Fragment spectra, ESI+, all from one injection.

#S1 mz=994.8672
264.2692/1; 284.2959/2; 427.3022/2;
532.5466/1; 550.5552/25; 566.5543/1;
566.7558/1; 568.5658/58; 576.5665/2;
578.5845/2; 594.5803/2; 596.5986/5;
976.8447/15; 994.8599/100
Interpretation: Lipid HexCer 54:2;O3 (C60H115NO9, [M+H]+); chains and positions are not fixed. Estimated probability 0.90. tR 9.5 min.
Assigned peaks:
  m/z 550.5552 C36H72NO2+
  m/z 568.5658 C36H74NO3+
  m/z 578.5845 C38H76NO2+
  m/z 596.5986 C38H78NO3+
  m/z 994.8599 C60H116NO9+ precursor

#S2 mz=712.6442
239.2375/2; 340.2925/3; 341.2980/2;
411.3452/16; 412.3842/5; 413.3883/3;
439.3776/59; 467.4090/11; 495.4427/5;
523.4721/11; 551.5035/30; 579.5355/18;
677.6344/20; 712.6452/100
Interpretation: The ion is C43H86NO6+. Class: Glycerolipids. Estimated probability 1.00. tR 9.6 min.
Assigned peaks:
  m/z 411.3452 C25H47O4+
  m/z 439.3776 C27H51O4+
  m/z 467.4090 C29H55O4+
  m/z 495.4427 C31H59O4+
  m/z 523.4721 C33H63O4+
  m/z 551.5035 C35H67O4+
  m/z 579.5355 C37H71O4+
  m/z 712.6452 C43H86NO6+ precursor

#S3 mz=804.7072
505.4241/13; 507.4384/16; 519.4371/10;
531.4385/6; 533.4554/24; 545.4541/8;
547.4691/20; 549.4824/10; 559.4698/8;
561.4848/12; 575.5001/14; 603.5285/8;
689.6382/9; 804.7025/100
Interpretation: Formula only (level 4): ion C50H94NO6+; adduct uncertain. tR 9.9 min.
Assigned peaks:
  m/z 505.4241 C32H57O4+
  m/z 531.4385 C34H59O4+
  m/z 533.4554 C34H61O4+
  m/z 545.4541 C35H61O4+
  m/z 559.4698 C36H63O4+
  m/z 689.6382 C44H83NO4+•
  m/z 804.7025 C50H94NO6+ precursor

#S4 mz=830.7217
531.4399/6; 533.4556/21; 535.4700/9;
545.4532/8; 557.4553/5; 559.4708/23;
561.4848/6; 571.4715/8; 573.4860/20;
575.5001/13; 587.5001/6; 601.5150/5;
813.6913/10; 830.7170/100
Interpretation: The ion is best explained as C52H96NO6+. tR 9.9 min.
Assigned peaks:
  m/z 531.4399 C34H59O4+
  m/z 533.4556 C34H61O4+
  m/z 535.4700 C34H63O4+
  m/z 557.4553 C36H61O4+
  m/z 559.4708 C36H63O4+
  m/z 571.4715 C37H63O4+
  m/z 573.4860 C37H65O4+
  m/z 830.7170 C52H96NO6+ precursor

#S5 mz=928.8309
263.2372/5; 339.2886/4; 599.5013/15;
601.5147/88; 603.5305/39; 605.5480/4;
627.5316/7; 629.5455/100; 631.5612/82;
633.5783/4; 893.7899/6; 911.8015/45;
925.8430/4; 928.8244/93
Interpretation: Formula only (level 4): ion C59H110NO6+; adduct uncertain. tR 10.7 min.
Assigned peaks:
  m/z 263.2372 C18H31O+
  m/z 339.2886 C21H39O3+
  m/z 599.5013 C39H67O4+
  m/z 928.8244 C59H110NO6+ precursor

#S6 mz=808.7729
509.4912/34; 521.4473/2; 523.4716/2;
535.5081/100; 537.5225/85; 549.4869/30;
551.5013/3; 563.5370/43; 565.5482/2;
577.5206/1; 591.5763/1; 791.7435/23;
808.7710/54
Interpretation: The ion is C51H102NO5+. Estimated probability 1.00. tR 10.8 min.
Assigned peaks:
  m/z 509.4912 C33H65O3+
  m/z 535.5081 C35H67O3+
  m/z 537.5225 C35H69O3+
  m/z 808.7710 C51H102NO5+ precursor

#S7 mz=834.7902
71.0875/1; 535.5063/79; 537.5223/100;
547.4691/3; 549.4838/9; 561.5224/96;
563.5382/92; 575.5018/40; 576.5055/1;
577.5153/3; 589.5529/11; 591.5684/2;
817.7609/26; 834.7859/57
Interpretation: [M+NH4]+ of C53H100O5. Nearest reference: TG O-50:2; the fit is partial. Class: ether triacylglycerol. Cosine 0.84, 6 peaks. tR 10.8 min.
Assigned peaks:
  m/z 535.5063 C35H67O3+
  m/z 537.5223 C35H69O3+
  m/z 561.5224 C37H69O3+
  m/z 563.5382 C37H71O3+
  m/z 834.7859 C53H104NO5+ precursor

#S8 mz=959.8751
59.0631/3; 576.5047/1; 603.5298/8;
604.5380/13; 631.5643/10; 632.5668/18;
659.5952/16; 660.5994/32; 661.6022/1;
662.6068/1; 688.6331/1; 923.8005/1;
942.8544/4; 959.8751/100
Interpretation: The ion is C60H115N2O6+. Another ion of the same compound would help confirm this. Estimated probability 0.95. tR 11.0 min.
Assigned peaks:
  m/z 603.5298 C34H71N2O6+
  m/z 632.5668 C40H74NO4+
  m/z 942.8544 C60H112NO6+
  m/z 959.8751 C60H115N2O6+ precursor

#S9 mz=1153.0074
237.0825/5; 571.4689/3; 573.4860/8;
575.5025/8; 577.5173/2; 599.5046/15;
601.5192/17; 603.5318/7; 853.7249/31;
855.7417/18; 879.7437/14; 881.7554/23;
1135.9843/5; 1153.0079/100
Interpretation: C73H134NO8+; most likely C73H130O8 as [M+NH4]+. No structure assigned. Class: Glycerolipids. Estimated probability 0.97. tR 11.1 min.
Assigned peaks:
  m/z 853.7249 C55H97O6+
  m/z 855.7417 C55H99O6+
  m/z 879.7437 C57H99O6+
  m/z 881.7554 C57H101O6+
  m/z 1135.9843 C73H131O8+
  m/z 1153.0079 C73H134NO8+ precursor

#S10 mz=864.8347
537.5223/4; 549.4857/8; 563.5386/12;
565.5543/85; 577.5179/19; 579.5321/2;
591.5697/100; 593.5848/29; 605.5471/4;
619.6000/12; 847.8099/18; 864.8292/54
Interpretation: Tentative: TG O-52:1 (C55H106O5, [M+NH4]+). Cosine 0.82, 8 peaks. tR 11.3 min.
Assigned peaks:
  m/z 537.5223 C35H69O3+
  m/z 565.5543 C37H73O3+
  m/z 591.5697 C39H75O3+

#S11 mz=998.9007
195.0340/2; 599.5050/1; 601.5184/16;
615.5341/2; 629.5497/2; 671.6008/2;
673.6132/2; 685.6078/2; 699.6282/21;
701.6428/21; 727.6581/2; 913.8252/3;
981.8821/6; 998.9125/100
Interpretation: Best ion formula, uncertain: C64H120NO6+. tR 11.3 min.
Assigned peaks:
  m/z 599.5050 C39H67O4+
  m/z 601.5184 C39H69O4+
  m/z 615.5341 C40H71O4+
  m/z 629.5497 C41H73O4+
  m/z 671.6008 C44H79O4+
  m/z 673.6132 C44H81O4+
  m/z 699.6282 C46H83O4+
  m/z 701.6428 C46H85O4+
  m/z 727.6581 C48H87O4+
  m/z 913.8252 C59H109O6+
  m/z 981.8821 C64H117O6+
  m/z 998.9125 C64H120NO6+ precursor

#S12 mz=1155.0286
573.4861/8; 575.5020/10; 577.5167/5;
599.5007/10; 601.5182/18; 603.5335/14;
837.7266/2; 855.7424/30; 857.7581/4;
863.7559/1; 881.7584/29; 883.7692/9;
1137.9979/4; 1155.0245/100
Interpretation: The ion is C73H136NO8+. Class: Glycerolipids. Estimated probability 0.99. tR 11.3 min.
Assigned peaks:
  m/z 855.7424 C55H99O6+
  m/z 857.7581 C55H101O6+
  m/z 881.7584 C57H101O6+
  m/z 883.7692 C56H101NO6+•
  m/z 1137.9979 C73H133O8+
  m/z 1155.0245 C73H136NO8+ precursor

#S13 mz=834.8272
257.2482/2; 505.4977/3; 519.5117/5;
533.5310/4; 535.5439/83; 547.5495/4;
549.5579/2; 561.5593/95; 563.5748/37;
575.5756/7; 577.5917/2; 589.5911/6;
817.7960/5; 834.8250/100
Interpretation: Best ion formula, uncertain: C54H108NO4+. Class: Fatty Acyls. Estimated probability 0.63. tR 11.4 min.
Assigned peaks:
  m/z 519.5117 C35H67O2+
  m/z 533.5310 C36H69O2+
  m/z 535.5439 C36H71O2+
  m/z 561.5593 C38H73O2+
  m/z 563.5748 C38H75O2+
  m/z 575.5756 C39H75O2+
  m/z 589.5911 C40H77O2+
  m/z 834.8250 C54H108NO4+ precursor

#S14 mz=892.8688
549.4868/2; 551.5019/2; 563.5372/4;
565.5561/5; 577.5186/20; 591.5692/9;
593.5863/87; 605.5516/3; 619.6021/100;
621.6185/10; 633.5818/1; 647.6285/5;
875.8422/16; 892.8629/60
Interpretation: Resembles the [M+NH4]+ spectrum of TG O-58:2 (m/z 946.9161); the precursor differs by -C4H6. (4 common, 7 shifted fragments) Formula C57H110O5, [M+NH4]+. Treat the relationship as a lead only. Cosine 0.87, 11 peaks. tR 11.5 min.
Assigned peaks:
  m/z 563.5372 C37H71O3+
  m/z 565.5561 C37H73O3+
  m/z 591.5692 C39H75O3+
  m/z 619.6021 C41H79O3+
  m/z 892.8629 C57H114NO5+ precursor

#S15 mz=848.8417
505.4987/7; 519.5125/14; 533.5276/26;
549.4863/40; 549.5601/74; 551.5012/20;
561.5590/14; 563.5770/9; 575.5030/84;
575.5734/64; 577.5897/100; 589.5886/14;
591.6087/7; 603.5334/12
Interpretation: The ion is C55H110NO4+. Another ion of the same compound would help confirm this. Estimated probability 0.92. tR 11.6 min.
Assigned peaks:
  m/z 505.4987 C34H65O2+
  m/z 519.5125 C35H67O2+
  m/z 533.5276 C36H69O2+
  m/z 549.5601 C37H73O2+
  m/z 551.5012 C35H67O4+
  m/z 561.5590 C38H73O2+
  m/z 563.5770 C38H75O2+
  m/z 577.5897 C39H77O2+
  m/z 591.6087 C40H79O2+

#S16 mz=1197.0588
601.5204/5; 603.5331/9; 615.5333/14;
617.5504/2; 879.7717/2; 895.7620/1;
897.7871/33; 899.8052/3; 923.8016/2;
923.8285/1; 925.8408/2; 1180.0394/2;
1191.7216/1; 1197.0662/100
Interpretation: Not annotated. tR 11.6 min.

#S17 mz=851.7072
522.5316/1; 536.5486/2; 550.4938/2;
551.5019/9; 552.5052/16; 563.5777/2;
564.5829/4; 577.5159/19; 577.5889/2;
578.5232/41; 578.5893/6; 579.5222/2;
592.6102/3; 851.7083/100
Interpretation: Best ion formula, uncertain: C53H96NaO6+. tR 11.8 min.
Assigned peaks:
  m/z 577.5159 C35H70NaO4+
  m/z 851.7083 C53H96NaO6+ precursor

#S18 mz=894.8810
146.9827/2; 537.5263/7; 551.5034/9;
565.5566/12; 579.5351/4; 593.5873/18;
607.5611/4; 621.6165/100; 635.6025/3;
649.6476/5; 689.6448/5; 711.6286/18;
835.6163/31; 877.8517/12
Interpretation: Best ion formula, uncertain: C57H116NO5+. tR 11.8 min.
Assigned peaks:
  m/z 537.5263 C35H69O3+
  m/z 565.5566 C37H73O3+
  m/z 593.5873 C39H77O3+
  m/z 621.6165 C41H81O3+
  m/z 649.6476 C43H85O3+

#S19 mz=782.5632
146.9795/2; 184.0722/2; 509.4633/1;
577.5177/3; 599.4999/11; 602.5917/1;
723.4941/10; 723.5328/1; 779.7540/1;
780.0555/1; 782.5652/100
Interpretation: Lipid PC 34:1 (C42H82NO8P, [M+Na]+); chains and positions are not fixed. Estimated probability 0.94. tR 11.8 min.
Assigned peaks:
  m/z 602.5917 C40H76NO2+
  m/z 723.4941 C39H73NaO8P+
  m/z 782.5652 C42H82NNaO8P+ precursor

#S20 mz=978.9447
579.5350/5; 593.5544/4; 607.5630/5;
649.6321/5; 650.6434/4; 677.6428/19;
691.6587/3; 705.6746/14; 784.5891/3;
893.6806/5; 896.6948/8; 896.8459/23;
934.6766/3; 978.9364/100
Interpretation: Lipid: TG 59:0 (C62H120O6, [M+NH4]+). tR 12.1 min.
Assigned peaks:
  m/z 579.5350 C37H71O4+
  m/z 593.5544 C38H73O4+
  m/z 650.6434 C42H84NO3+
  m/z 677.6428 C44H85O4+
  m/z 691.6587 C45H87O4+
  m/z 705.6746 C46H89O4+
  m/z 978.9364 C62H124NO6+ precursor

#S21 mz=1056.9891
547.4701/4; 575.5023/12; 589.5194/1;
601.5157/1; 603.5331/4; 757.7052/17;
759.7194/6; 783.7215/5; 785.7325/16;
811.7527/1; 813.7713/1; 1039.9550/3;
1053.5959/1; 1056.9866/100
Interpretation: The ion is C68H130NO6+. Estimated probability 0.98. tR 12.1 min.
Assigned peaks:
  m/z 603.5331 C39H71O4+
  m/z 757.7052 C50H93O4+
  m/z 759.7194 C50H95O4+
  m/z 783.7215 C52H95O4+
  m/z 785.7325 C51H95NO4+•
  m/z 811.7527 C54H99O4+
  m/z 1056.9866 C68H130NO6+ precursor

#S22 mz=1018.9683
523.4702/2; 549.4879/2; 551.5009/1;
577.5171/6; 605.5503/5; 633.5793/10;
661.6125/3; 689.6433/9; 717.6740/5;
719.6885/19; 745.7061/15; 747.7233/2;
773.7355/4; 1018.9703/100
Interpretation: Lipid: TG 62:1 (C65H124O6, [M+NH4]+). Sum composition; the individual chains are not resolved. tR 12.3 min.
Assigned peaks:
  m/z 577.5171 C37H69O4+
  m/z 605.5503 C39H73O4+
  m/z 633.5793 C41H77O4+
  m/z 661.6125 C43H81O4+
  m/z 689.6433 C45H85O4+
  m/z 717.6740 C47H89O4+
  m/z 719.6885 C47H91O4+
  m/z 745.7061 C49H93O4+
  m/z 747.7233 C49H95O4+
  m/z 773.7355 C51H97O4+
  m/z 1018.9703 C65H128NO6+ precursor

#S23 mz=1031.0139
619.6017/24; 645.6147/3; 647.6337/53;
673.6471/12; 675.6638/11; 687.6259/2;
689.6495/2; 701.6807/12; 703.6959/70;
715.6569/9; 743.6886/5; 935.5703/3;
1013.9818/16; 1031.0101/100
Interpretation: C67H132NO5+; most likely C67H128O5 as [M+NH4]+. No structure assigned. Estimated probability 0.91. tR 13.0 min.
Assigned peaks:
  m/z 619.6017 C41H79O3+
  m/z 647.6337 C43H83O3+
  m/z 673.6471 C45H85O3+
  m/z 675.6638 C45H87O3+
  m/z 701.6807 C47H89O3+
  m/z 703.6959 C47H91O3+
  m/z 1013.9818 C67H129O5+
  m/z 1031.0101 C67H132NO5+ precursor

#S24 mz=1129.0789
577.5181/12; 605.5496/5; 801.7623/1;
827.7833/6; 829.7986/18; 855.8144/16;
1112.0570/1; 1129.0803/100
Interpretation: C73H142NO6+; most likely C73H138O6 as [M+NH4]+. No structure assigned. Estimated probability 0.99. tR 13.6 min.
Assigned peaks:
  m/z 827.7833 C55H103O4+
  m/z 829.7986 C55H105O4+
  m/z 855.8144 C57H107O4+
  m/z 1112.0570 C73H139O6+
  m/z 1129.0803 C73H142NO6+ precursor

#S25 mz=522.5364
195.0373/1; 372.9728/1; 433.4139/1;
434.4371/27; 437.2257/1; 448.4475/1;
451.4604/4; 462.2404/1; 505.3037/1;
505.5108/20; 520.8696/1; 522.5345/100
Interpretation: Formula C33H67N3O ([M+H]+), rings plus double bonds: 2. No structure assigned. tR 17.0 min.
Assigned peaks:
  m/z 434.4371 C29H56NO+
  m/z 451.4604 C29H59N2O+
  m/z 505.5108 C33H65N2O+
  m/z 522.5345 C33H68N3O+ precursor

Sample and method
Species: Mus musculus
Time: 36 weeks of age
Genotype: db/+ heterozygote
Strain: BKS (C57BLKS/J)
Treatment: control diet
Material: sciatic nerve
Method: QTOF positive mode
Data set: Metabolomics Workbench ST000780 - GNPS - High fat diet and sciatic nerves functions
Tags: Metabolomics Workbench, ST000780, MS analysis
